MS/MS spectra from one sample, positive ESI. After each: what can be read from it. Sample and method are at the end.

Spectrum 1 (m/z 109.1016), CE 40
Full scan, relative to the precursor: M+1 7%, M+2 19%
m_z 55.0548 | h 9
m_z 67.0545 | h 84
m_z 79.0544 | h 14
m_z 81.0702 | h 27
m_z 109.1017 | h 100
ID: Composition C8H13+; not identified further. (p = 1.00). Retention time: 17.6 min.
Peaks: 109.1017 = C8H13+ (precursor) | 81.0702 = C6H9+ (loss of C2H4) | 79.0544 = C6H7+ (loss of C2H6) | 67.0545 = C5H7+ (loss of C3H6) | 55.0548 = C4H7+ (loss of C4H6)

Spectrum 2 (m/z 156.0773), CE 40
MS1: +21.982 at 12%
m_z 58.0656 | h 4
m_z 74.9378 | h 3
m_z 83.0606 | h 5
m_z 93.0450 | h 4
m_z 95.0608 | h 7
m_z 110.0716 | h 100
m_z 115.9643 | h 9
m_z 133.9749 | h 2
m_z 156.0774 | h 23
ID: histidine, C6H9N3O2, [M+H]+, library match (level 2). SMILES NC(Cc1cnc[nH]1)C(=O)O. Belongs to Carboxylic acids and derivatives. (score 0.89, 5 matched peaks). Retention time: 17.6 min.
Peaks: 156.0774 = C6H10N3O2+ (precursor) | 110.0716 = C5H8N3+ histidine immonium | 95.0608 = C5H7N2+ (loss of CH3NO2) | 93.0450 = C5H5N2+ (loss of CH5NO2) | 83.0606 = C4H7N2+ (loss of C2H3NO2)

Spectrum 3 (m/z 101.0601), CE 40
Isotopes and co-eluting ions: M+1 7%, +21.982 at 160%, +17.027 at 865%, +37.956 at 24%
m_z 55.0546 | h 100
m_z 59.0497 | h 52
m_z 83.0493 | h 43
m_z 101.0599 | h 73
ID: C5H9O2+; most likely C5H8O2 as [M+H]+. No structure assigned. Likely class: Lactones. (p = 0.96). Retention time: 17.6 min.
Peaks: 101.0599 = C5H9O2+ (precursor) | 83.0493 = C5H7O+ (loss of H2O) | 59.0497 = C3H7O+ (loss of C2H2O) | 55.0546 = C4H7+ (loss of CH2O2)
Candidates for C5H8O2 [M+H]+, with the chance of each: 5-valerolactone, O=C1CCCCO1 0.24 | pent-2-enoic acid, CCC=CC(=O)O 0.09 | 4-ethyloxetan-2-one, CCC1CC(=O)O1 0.05 | other 0.62

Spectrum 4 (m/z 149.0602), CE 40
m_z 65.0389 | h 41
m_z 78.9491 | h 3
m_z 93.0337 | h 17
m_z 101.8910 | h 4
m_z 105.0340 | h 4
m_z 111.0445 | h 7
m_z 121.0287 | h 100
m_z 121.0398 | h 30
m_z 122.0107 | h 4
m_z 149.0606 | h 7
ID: Composition C9H9O2+; not identified further. (p = 1.00). Retention time: 17.6 min.
Peaks: 149.0606 = C9H9O2+ (precursor) | 121.0287 = C7H5O2+ (loss of C2H4) | 111.0445 = C6H7O2+ (loss of C3H2) | 105.0340 = C7H5O+ (loss of C2H4O) | 93.0337 = C6H5O+ (loss of C3H4O) | 65.0389 = C5H5+ (loss of C4H4O2)
Candidates for C9H10O3 [M+H-H2O]+, with the chance of each: Ethyl salicylate, CCOC(=O)c1ccccc1O 0.23 | 2-Ethoxybenzoic acid, CCOc1ccccc1C(=O)O 0.03 | other 0.74

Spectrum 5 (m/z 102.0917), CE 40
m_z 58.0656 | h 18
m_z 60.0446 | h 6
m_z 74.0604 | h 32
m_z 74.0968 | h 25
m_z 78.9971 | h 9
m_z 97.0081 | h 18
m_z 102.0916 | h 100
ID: Composition C5H12NO+; not identified further. May be an in-source fragment. (p = 1.00). Retention time: 17.6 min.
Peaks: 102.0916 = C5H12NO+ (precursor) | 74.0968 = C4H12N+ (loss of CO) | 74.0604 = C3H8NO+ (loss of C2H4) | 60.0446 = C2H6NO+ (loss of C3H6) | 58.0656 = C3H8N+ (loss of C2H4O)

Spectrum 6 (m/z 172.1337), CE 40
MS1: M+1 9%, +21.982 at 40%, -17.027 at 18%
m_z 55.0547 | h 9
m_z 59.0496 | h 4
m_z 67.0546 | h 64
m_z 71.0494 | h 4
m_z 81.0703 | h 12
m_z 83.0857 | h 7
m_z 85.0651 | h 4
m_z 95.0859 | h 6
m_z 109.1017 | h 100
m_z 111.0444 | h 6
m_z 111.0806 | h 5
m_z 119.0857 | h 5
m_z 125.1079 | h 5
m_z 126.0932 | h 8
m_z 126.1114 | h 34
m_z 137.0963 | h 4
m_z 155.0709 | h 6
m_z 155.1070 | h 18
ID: Composition C9H18NO2+; not identified further. (p = 1.00). Retention time: 17.6 min.
Peaks: 155.1070 = C9H15O2+ (loss of NH3) | 137.0963 = C9H13O+ (loss of H2O + NH3) | 119.0857 = C9H11+ (loss of 2 H2O + NH3) | 111.0806 = C7H11O+ (loss of C2H7NO) | 109.1017 = C8H13+ (loss of CH5NO2) | 95.0859 = C7H11+ (loss of C2H7NO2) | 85.0651 = C5H9O+ (loss of C4H9NO) | 83.0857 = C6H11+ (loss of C3H7NO2) | 81.0703 = C6H9+ (loss of C3H9NO2) | 71.0494 = C4H7O+ (loss of C5H11NO) | 67.0546 = C5H7+ (loss of C4H11NO2) | 59.0496 = C3H7O+ (loss of C6H11NO) | 55.0547 = C4H7+ (loss of C5H11NO2)

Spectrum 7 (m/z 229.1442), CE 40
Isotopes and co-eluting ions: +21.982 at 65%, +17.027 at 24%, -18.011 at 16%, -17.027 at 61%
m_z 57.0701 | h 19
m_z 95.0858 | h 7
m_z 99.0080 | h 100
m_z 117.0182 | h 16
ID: C12H21O4+; most likely C12H20O4 as [M+H]+. No structure assigned. Likely class: Fatty Acyls. (p = 0.99). Retention time: 17.6 min.
Peaks: 117.0182 = C4H5O4+ (loss of C8H16) | 99.0080 = C4H3O3+ (loss of C8H18O) | 95.0858 = C7H11+ (loss of C5H10O4) | 57.0701 = C4H9+ (loss of C8H12O4)
Candidates for C12H20O4 [M+H]+, with the chance of each: bis(2-methylpropyl) (E)-but-2-enedioate, CC(C)COC(=O)C=CC(=O)OCC(C)C 0.30 | Dibutyl maleate, CCCCOC(=O)C=CC(=O)OCCCC 0.29 | bis(2-methylpropyl) 2-methylidenepropanedioate, C=C(C(=O)OCC(C)C)C(=O)OCC(C)C 0.05 | other 0.36

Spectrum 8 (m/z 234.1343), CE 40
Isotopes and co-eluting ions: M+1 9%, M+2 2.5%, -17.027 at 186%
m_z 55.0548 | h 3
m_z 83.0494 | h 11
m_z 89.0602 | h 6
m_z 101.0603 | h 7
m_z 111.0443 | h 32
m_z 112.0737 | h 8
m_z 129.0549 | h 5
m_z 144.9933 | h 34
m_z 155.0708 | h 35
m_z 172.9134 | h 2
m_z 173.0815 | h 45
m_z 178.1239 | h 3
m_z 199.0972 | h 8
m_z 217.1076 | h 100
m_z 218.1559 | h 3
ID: Composition C10H20NO5+; not identified further. (p = 1.00). Retention time: 17.6 min.
Peaks: 217.1076 = C10H17O5+ (loss of NH3) | 199.0972 = C10H15O4+ (loss of H2O + NH3) | 173.0815 = C8H13O4+ (loss of C2H7NO) | 155.0708 = C8H11O3+ (loss of C2H9NO2) | 129.0549 = C6H9O3+ (loss of C4H11NO2) | 111.0443 = C6H7O2+ (loss of C4H13NO3) | 101.0603 = C5H9O2+ (loss of C5H11NO3) | 89.0602 = C4H9O2+ (loss of C6H11NO3) | 83.0494 = C5H7O+ (loss of C5H13NO4)

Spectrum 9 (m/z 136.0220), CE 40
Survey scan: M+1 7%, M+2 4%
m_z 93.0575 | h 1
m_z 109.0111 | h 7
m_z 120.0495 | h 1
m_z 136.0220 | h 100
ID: Composition C7H6NS+; not identified further. (p = 0.93). Retention time: 17.7 min.
Peaks: 136.0220 = C7H6NS+ (precursor) | 109.0111 = C6H5S+ (loss of HCN)

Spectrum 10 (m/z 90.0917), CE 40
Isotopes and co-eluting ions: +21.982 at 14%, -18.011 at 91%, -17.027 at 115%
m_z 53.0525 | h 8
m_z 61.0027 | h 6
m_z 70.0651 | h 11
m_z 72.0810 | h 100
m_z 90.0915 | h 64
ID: Composition C4H12NO+; not identified further. May be an in-source fragment. (p = 1.00). Retention time: 17.7 min.
Peaks: 90.0915 = C4H12NO+ (precursor) | 72.0810 = C4H10N+ (loss of H2O)

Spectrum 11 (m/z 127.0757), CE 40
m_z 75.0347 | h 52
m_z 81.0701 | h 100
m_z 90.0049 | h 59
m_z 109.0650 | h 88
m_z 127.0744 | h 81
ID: Composition C7H11O2+; not identified further. (p = 1.00). Retention time: 17.7 min.
Peaks: 127.0744 = C7H11O2+ (precursor) | 109.0650 = C7H9O+ (loss of H2O) | 81.0701 = C6H9+ (loss of CH2O2)

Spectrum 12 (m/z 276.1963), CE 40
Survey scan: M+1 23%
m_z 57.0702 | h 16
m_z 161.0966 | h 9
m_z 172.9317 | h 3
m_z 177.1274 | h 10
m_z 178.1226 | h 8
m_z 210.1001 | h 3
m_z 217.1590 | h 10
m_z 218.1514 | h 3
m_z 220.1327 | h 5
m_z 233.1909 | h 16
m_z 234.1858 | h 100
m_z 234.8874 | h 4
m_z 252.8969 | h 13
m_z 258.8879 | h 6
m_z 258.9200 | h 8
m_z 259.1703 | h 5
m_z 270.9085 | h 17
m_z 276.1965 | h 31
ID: Composition C17H26NO2+; not identified further. (p = 0.93). Retention time: 17.7 min.
Peaks: 276.1965 = C17H26NO2+ (precursor) | 259.1703 = C17H23O2+ (loss of NH3) | 234.1858 = C15H24NO+ (loss of C2H2O) | 233.1909 = C16H25O+ (loss of HNCO) | 217.1590 = C15H21O+ (loss of C2H5NO) | 178.1226 = C11H16NO+ (loss of C6H10O) | 177.1274 = C12H17O+ (loss of C5H9NO) | 161.0966 = C11H13O+ (loss of C6H13NO) | 57.0702 = C4H9+
Candidates for C17H25NO2 [M+H]+, with the chance of each: CC(C)(C)c1cc(C2CC(=O)N2)cc(C(C)(C)C)c1O (in silico) 0.10 | 3-(3,5-ditert-butyl-2-hydroxyphenyl)prop-2-enamide, CC(C)(C)c1cc(C=CC(N)=O)c(O)c(C(C)(C)C)c1 0.03 | other 0.87

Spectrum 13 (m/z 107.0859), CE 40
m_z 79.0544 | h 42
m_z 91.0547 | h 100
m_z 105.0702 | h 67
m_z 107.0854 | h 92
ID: Composition C8H11+; not identified further. (p = 1.00). Retention time: 17.7 min.
Peaks: 107.0854 = C8H11+ (precursor) | 91.0547 = C7H7+ (loss of CH4) | 79.0544 = C6H7+ (loss of C2H4)
Candidates for C8H12O [M+H-H2O]+, with the chance of each: 2,5-dimethylcyclohexa-2,4-dien-1-ol, CC1=CC=C(C)C(O)C1 0.07 | 1,5-dimethylcyclohexa-2,4-dien-1-ol, CC1=CC=CC(C)(O)C1 0.06 | 1,4-dimethylcyclohexa-2,4-dien-1-ol, CC1=CCC(C)(O)C=C1 0.05 | other 0.82

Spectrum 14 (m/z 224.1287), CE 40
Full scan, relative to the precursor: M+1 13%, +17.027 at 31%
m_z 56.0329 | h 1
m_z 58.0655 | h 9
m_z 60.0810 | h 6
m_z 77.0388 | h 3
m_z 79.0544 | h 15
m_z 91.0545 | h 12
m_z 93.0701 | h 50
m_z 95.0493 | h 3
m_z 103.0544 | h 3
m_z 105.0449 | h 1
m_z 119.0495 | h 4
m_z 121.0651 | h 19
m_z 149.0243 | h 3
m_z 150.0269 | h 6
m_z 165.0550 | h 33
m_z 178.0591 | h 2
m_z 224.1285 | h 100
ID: Composition C12H18NO3+; not identified further. (p = 1.00). Retention time: 17.7 min.
Peaks: 224.1285 = C12H18NO3+ (precursor) | 165.0550 = C9H9O3+ (loss of C3H9N) | 121.0651 = C8H9O+ (loss of C4H9NO2) | 119.0495 = C8H7O+ (loss of C4H11NO2) | 103.0544 = C8H7+ (loss of C4H11NO3) | 95.0493 = C6H7O+ (loss of C6H11NO2) | 93.0701 = C7H9+ (loss of C5H9NO3) | 91.0545 = C7H7+ (loss of C5H11NO3) | 79.0544 = C6H7+ (loss of C6H11NO3) | 77.0388 = C6H5+ (loss of C6H13NO3) | 60.0810 = C3H10N+ (loss of C9H8O3) | 58.0655 = C3H8N+ (loss of C9H10O3)
Candidates for C12H18NO3 [M]+, with the chance of each: tyrosine betaine, C[N+](C)(C)C(Cc1ccc(O)cc1)C(=O)O 0.10 | C[N+](C)(C)CC(OC(=O)O)c1ccccc1 (in silico) 0.05 | other 0.85

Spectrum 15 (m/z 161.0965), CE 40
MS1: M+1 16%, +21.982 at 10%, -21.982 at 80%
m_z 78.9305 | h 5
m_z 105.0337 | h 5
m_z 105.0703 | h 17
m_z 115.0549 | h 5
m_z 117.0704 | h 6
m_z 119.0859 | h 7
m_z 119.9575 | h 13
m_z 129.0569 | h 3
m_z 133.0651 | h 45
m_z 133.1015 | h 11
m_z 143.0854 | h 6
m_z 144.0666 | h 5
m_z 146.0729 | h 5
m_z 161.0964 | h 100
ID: Composition C11H13O+; not identified further. May be an in-source fragment. (p = 1.00). Retention time: 17.7 min.
Peaks: 161.0964 = C11H13O+ (precursor) | 146.0729 = C10H10O+• | 143.0854 = C11H11+ (loss of H2O) | 133.1015 = C10H13+ (loss of CO) | 133.0651 = C9H9O+ (loss of C2H4) | 119.0859 = C9H11+ (loss of C2H2O) | 117.0704 = C9H9+ (loss of C2H4O) | 115.0549 = C9H7+ (loss of C2H6O) | 105.0703 = C8H9+ (loss of C3H4O) | 105.0337 = C7H5O+ (loss of C4H8)

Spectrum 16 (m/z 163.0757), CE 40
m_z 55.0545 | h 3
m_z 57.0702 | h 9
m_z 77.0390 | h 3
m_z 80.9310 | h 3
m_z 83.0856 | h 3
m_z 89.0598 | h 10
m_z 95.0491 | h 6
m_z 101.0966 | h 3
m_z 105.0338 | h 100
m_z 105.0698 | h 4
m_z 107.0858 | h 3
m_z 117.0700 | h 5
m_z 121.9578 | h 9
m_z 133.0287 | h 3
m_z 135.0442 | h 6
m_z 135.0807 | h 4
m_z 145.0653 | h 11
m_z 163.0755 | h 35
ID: C10H11O2+; most likely C10H10O2 as [M+H]+. No structure assigned. Likely class: Organooxygen compounds. (p = 0.91). Retention time: 17.7 min.
Peaks: 163.0755 = C10H11O2+ (precursor) | 145.0653 = C10H9O+ (loss of H2O) | 135.0442 = C8H7O2+ (loss of C2H4) | 117.0700 = C9H9+ (loss of CH2O2) | 105.0338 = C7H5O+ (loss of C3H6O) | 95.0491 = C6H7O+ (loss of C4H4O)
Candidates for C10H10O2 [M+H]+, with the chance of each: Benzoylacetone, CC(=O)CC(=O)c1ccccc1 0.41 | Allyl benzoate, C=CCOC(=O)c1ccccc1 0.20 | cyclopropyl benzoate, O=C(OC1CC1)c1ccccc1 0.07 | other 0.32

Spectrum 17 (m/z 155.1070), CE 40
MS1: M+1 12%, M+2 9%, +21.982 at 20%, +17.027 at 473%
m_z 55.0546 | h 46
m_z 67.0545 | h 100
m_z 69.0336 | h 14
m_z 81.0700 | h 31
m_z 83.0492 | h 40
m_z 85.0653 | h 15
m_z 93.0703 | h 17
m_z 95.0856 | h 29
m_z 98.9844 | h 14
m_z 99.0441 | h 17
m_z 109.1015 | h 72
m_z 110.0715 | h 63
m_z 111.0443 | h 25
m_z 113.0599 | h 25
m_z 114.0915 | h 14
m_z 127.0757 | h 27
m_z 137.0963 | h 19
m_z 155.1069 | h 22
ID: C9H15O2+; most likely C9H14O2 as [M+H]+. No structure assigned. (p = 0.91). Retention time: 17.7 min.
Peaks: 155.1069 = C9H15O2+ (precursor) | 137.0963 = C9H13O+ (loss of H2O) | 127.0757 = C7H11O2+ (loss of C2H4) | 113.0599 = C6H9O2+ (loss of C3H6) | 111.0443 = C6H7O2+ (loss of C3H8) | 109.1015 = C8H13+ (loss of CH2O2) | 99.0441 = C5H7O2+ (loss of C4H8) | 95.0856 = C7H11+ (loss of C2H4O2) | 93.0703 = C7H9+ (loss of C2H6O2) | 85.0653 = C5H9O+ (loss of C4H6O) | 83.0492 = C5H7O+ (loss of C4H8O) | 81.0700 = C6H9+ (loss of C3H6O2) | 69.0336 = C4H5O+ (loss of C5H10O) | 67.0545 = C5H7+ (loss of C4H8O2) | 55.0546 = C4H7+ (loss of C5H8O2)

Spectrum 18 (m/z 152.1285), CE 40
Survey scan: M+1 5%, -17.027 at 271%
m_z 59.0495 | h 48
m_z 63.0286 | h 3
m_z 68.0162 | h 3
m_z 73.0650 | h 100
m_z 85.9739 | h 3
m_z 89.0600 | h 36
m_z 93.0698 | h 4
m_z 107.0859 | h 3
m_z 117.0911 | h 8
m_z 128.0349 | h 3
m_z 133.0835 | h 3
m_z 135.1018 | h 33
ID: C6H18NO3+; most likely C6H14O3 as [M+NH4]+. No structure assigned. Likely class: Organooxygen compounds. (p = 0.96). Retention time: 17.7 min.
Peaks: 135.1018 = C6H15O3+ (loss of NH3) | 117.0911 = C6H13O2+ (loss of H2O + NH3) | 89.0600 = C4H9O2+ (loss of C2H9NO) | 73.0650 = C4H9O+ (loss of C2H9NO2) | 59.0495 = C3H7O+ (loss of C3H11NO2)
Candidates for C6H14O3 [M+NH4]+, with the chance of each: 2-(2-Ethoxyethoxy)ethanol, CCOCCOCCO 0.60 | other 0.40

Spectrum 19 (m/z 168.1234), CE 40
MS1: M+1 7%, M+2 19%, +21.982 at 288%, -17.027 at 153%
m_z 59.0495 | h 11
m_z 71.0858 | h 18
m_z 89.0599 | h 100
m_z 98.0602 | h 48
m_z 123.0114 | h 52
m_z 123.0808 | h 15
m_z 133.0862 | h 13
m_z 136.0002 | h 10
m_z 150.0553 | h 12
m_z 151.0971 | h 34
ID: Composition C6H18NO4+; not identified further. Likely class: Organooxygen compounds. (p = 1.00). Retention time: 17.7 min.
Peaks: 151.0971 = C6H15O4+ (loss of NH3) | 133.0862 = C6H13O3+ (loss of H2O + NH3) | 89.0599 = C4H9O2+ (loss of C2H9NO2) | 71.0858 = C5H11+ (loss of CH7NO4) | 59.0495 = C3H7O+ (loss of C3H11NO3)

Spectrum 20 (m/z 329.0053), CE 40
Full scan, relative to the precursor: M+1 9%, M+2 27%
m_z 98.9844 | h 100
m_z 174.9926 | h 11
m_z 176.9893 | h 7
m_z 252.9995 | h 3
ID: C10H14KN2O4S2+; most likely C10H14N2O4S2 as [M+K]+. No structure assigned. Likely class: Benzene and substituted derivatives. (p = 1.00). Retention time: 17.7 min.
Peaks: 176.9893 = C6H6KN2S+ (loss of C4H8O4S) | 98.9844 = C2H4KO2+

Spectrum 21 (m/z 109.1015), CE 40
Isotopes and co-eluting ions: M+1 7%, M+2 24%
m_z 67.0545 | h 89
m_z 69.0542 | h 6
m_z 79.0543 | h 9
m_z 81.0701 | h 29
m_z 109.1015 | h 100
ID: Composition C8H13+; not identified further. (p = 1.00). Retention time: 17.8 min.
Peaks: 109.1015 = C8H13+ (precursor) | 81.0701 = C6H9+ (loss of C2H4) | 79.0543 = C6H7+ (loss of C2H6) | 67.0545 = C5H7+ (loss of C3H6)

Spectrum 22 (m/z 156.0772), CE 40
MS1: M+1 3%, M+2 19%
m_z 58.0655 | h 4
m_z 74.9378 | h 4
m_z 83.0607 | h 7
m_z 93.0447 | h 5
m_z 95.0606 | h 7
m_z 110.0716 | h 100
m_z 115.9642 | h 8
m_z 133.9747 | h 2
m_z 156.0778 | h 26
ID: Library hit: histidine; C6H9N3O2; [M+H]+; NC(Cc1cnc[nH]1)C(=O)O. A positional isomer or stereoisomer could give the same spectrum. Class: Carboxylic acids and derivatives. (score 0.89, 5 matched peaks). Retention time: 17.8 min.
Peaks: 156.0778 = C6H10N3O2+ (precursor) | 110.0716 = C5H8N3+ histidine immonium | 95.0606 = C5H7N2+ (loss of CH3NO2) | 93.0447 = C5H5N2+ (loss of CH5NO2) | 83.0607 = C4H7N2+ (loss of C2H3NO2)

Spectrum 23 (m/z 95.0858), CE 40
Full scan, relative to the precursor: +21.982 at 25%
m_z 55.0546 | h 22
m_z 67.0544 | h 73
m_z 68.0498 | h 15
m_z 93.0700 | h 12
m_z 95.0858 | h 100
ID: Composition C7H11+; not identified further. (p = 0.99). Retention time: 17.8 min.
Peaks: 95.0858 = C7H11+ (precursor) | 67.0544 = C5H7+ (loss of C2H4) | 55.0546 = C4H7+ (loss of C3H4)

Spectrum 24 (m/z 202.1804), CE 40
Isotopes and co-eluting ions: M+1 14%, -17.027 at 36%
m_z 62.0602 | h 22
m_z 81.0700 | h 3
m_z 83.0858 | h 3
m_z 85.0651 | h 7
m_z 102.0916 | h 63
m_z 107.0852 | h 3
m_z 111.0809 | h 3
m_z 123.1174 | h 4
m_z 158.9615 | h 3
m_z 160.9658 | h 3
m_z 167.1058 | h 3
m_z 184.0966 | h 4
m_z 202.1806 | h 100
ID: C11H23NO2, seen as [M+H]+. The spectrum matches 4-Hydroxy-1-(2-hydroxyethyl)-2,2,6,6-tetramethylpiperidine, CC1(C)CC(O)CC(C)(C)N1CCO (MSI level 2). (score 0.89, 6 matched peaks). Retention time: 17.8 min.
Peaks: 202.1806 = C11H24NO2+ (precursor) | 123.1174 = C9H15+ (loss of C2H9NO2) | 102.0916 = C5H12NO+ (loss of C6H12O) | 85.0651 = C5H9O+ (loss of C6H15NO) | 83.0858 = C6H11+ (loss of C5H13NO2) | 81.0700 = C6H9+ (loss of C5H15NO2) | 62.0602 = C2H8NO+ (loss of C9H16O)

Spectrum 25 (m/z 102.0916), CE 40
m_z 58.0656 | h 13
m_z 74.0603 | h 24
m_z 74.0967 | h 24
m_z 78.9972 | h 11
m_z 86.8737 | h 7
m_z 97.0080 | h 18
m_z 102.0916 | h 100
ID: Composition C5H12NO+; not identified further. May be an in-source fragment. (p = 1.00). Retention time: 17.8 min.
Peaks: 102.0916 = C5H12NO+ (precursor) | 74.0967 = C4H12N+ (loss of CO) | 74.0603 = C3H8NO+ (loss of C2H4) | 58.0656 = C3H8N+ (loss of C2H4O)

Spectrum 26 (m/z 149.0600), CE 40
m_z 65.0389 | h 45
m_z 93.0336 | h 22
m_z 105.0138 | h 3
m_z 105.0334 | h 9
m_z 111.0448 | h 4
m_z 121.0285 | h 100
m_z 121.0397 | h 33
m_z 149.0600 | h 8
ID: Composition C9H9O2+; not identified further. (p = 1.00). Retention time: 17.8 min.
Peaks: 149.0600 = C9H9O2+ (precursor) | 121.0285 = C7H5O2+ (loss of C2H4) | 111.0448 = C6H7O2+ (loss of C3H2) | 105.0334 = C7H5O+ (loss of C2H4O) | 93.0336 = C6H5O+ (loss of C3H4O) | 65.0389 = C5H5+ (loss of C4H4O2)
Candidates for C9H10O3 [M+H-H2O]+, with the chance of each: Ethyl salicylate, CCOC(=O)c1ccccc1O 0.23 | 2-Ethoxybenzoic acid, CCOc1ccccc1C(=O)O 0.03 | other 0.74

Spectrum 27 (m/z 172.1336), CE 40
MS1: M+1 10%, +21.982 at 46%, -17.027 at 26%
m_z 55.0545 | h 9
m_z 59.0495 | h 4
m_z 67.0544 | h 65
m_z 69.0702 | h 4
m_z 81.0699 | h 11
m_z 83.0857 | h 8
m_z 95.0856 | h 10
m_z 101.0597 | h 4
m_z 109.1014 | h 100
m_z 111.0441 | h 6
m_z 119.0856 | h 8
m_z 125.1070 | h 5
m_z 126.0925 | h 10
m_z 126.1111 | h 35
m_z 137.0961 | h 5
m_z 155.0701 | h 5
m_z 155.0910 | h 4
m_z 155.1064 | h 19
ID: Composition C9H18NO2+; not identified further. (p = 1.00). Retention time: 17.8 min.
Peaks: 155.1064 = C9H15O2+ (loss of NH3) | 137.0961 = C9H13O+ (loss of H2O + NH3) | 119.0856 = C9H11+ (loss of 2 H2O + NH3) | 109.1014 = C8H13+ (loss of CH5NO2) | 95.0856 = C7H11+ (loss of C2H7NO2) | 83.0857 = C6H11+ (loss of C3H7NO2) | 81.0699 = C6H9+ (loss of C3H9NO2) | 67.0544 = C5H7+ (loss of C4H11NO2) | 59.0495 = C3H7O+ (loss of C6H11NO) | 55.0545 = C4H7+ (loss of C5H11NO2)

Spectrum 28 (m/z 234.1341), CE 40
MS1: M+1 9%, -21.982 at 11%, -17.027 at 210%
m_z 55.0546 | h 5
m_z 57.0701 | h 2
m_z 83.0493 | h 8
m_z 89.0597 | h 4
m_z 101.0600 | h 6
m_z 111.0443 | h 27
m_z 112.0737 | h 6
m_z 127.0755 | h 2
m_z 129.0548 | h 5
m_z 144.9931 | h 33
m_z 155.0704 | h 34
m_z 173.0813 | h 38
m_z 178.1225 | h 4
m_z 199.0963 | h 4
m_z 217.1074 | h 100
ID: Composition C10H20NO5+; not identified further. (p = 1.00). Retention time: 17.8 min.
Peaks: 217.1074 = C10H17O5+ (loss of NH3) | 173.0813 = C8H13O4+ (loss of C2H7NO) | 155.0704 = C8H11O3+ (loss of C2H9NO2) | 129.0548 = C6H9O3+ (loss of C4H11NO2) | 111.0443 = C6H7O2+ (loss of C4H13NO3) | 101.0600 = C5H9O2+ (loss of C5H11NO3) | 83.0493 = C5H7O+ (loss of C5H13NO4) | 55.0546 = C4H7+ (loss of C6H13NO5)

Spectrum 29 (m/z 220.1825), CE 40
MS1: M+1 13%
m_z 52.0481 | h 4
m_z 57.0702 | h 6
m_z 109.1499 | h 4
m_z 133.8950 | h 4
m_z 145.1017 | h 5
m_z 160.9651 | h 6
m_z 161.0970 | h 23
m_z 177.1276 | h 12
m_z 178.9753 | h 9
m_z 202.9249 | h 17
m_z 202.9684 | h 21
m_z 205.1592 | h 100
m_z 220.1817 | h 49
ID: Unassigned. Retention time: 17.8 min.

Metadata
Instrument: Thermo Q Exactive HF-X Orbitrap
Study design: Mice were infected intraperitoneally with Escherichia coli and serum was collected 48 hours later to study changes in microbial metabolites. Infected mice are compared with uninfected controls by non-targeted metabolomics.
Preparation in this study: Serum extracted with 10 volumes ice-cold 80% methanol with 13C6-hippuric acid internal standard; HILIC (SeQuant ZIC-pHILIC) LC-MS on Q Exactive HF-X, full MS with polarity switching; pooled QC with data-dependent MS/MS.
Sample: method: positive ion data-dependent MS/MS; run type: pooled QC; chromatography: HILIC; SeQuant ZIC- pHILIC (150 x 2.1mm,5um); material: Blood (serum)
Project: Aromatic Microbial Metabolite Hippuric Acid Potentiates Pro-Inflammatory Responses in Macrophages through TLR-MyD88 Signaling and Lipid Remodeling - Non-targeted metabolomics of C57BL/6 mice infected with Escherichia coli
